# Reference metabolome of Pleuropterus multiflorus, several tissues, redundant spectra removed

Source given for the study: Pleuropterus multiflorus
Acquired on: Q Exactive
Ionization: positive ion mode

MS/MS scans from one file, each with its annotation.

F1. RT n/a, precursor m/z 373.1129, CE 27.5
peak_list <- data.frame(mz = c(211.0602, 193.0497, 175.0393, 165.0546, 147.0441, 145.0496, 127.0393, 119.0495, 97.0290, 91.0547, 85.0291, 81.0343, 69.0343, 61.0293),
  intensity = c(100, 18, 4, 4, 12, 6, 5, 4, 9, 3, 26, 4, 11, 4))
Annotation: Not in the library, but it fragments like 3-[4-[(2S,3R,4S,5S,6R)-3,4,5-trihydroxy-6-(hydroxymethyl)oxan-2-yl]oxyphenyl]prop-2-enoic acid (O=C(O)C=Cc1ccc(OC2OC(CO)C(O)C(O)C2O)cc1) offset by +46.0055 = +CH2O2. So [M+H]+ of C16H20O10. The link is tentative.
Fragment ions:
  211.0602: C10H11O5+ (C6H10O5 lost)
  193.0497: C10H9O4+ (C6H12O6 lost)
  165.0546: C9H9O3+
  147.0441: C9H7O2+
  145.0496: C6H9O4+
  127.0393: C6H7O3+
  119.0495: C8H7O+
  97.0290: C5H5O2+
  91.0547: C7H7+
  85.0291: C4H5O2+
  81.0343: C5H5O+
  61.0293: C2H5O2+

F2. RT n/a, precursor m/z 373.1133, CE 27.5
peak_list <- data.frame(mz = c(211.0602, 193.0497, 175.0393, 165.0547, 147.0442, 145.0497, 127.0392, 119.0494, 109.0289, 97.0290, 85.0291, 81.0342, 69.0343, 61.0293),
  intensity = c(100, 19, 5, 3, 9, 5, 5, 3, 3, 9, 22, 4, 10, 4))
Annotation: Level 3: related to the [M+H]+ ion of 3-[4-[(2S,3R,4S,5S,6R)-3,4,5-trihydroxy-6-(hydroxymethyl)oxan-2-yl]oxyphenyl]prop-2-enoic acid, O=C(O)C=Cc1ccc(OC2OC(CO)C(O)C(O)C2O)cc1, with +CH2O2 (+46.0055 Da). Ion C16H21O10+, neutral C16H20O10. The scaffold is a hypothesis.
Fragment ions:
  211.0602: C10H11O5+ (C6H10O5 lost)
  193.0497: C10H9O4+ (C6H12O6 lost)
  165.0547: C9H9O3+
  147.0442: C9H7O2+
  145.0497: C6H9O4+
  127.0392: C6H7O3+
  119.0494: C8H7O+
  109.0289: C6H5O2+
  97.0290: C5H5O2+
  85.0291: C4H5O2+
  81.0342: C5H5O+
  61.0293: C2H5O2+

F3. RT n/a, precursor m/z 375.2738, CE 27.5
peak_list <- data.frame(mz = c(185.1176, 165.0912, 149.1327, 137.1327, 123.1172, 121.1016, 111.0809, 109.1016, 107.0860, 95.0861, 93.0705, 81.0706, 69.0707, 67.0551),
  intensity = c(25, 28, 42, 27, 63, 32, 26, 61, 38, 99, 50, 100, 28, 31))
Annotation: Ion formula probably C20H39O6+.
Fragment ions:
  185.1176: C10H17O3+ (C10H22O3 lost)
  165.0912: C10H13O2+
  149.1327: C11H17+
  137.1327: C10H17+
  123.1172: C9H15+
  121.1016: C9H13+
  111.0809: C7H11O+
  109.1016: C8H13+
  107.0860: C8H11+
  95.0861: C7H11+
  93.0705: C7H9+
  81.0706: C6H9+
  69.0707: C5H9+
  67.0551: C5H7+

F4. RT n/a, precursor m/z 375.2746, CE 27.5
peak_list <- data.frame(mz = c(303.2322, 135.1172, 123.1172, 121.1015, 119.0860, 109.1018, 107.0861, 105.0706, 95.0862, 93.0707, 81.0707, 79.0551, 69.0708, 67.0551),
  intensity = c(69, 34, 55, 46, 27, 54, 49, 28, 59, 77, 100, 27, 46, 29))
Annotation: C20H39O6+; most likely C20H38O6 as [M+H]+. No structure assigned.
Fragment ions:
  303.2322: C20H31O2+ (H8O4 lost)
  135.1172: C10H15+
  123.1172: C9H15+
  121.1015: C9H13+
  119.0860: C9H11+
  109.1018: C8H13+
  107.0861: C8H11+
  105.0706: C8H9+
  95.0862: C7H11+
  93.0707: C7H9+
  81.0707: C6H9+
  79.0551: C6H7+
  69.0708: C5H9+
  67.0551: C5H7+

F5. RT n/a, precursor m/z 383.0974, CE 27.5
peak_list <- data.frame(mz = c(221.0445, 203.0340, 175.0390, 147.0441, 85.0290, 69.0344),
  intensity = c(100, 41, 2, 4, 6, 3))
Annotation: C17H19O10+; most likely C17H18O10 as [M+H]+. No structure assigned.
Fragment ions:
  221.0445: C11H9O5+ (C6H10O5 lost)
  203.0340: C11H7O4+ (C6H12O6 lost)
  85.0290: C4H5O2+
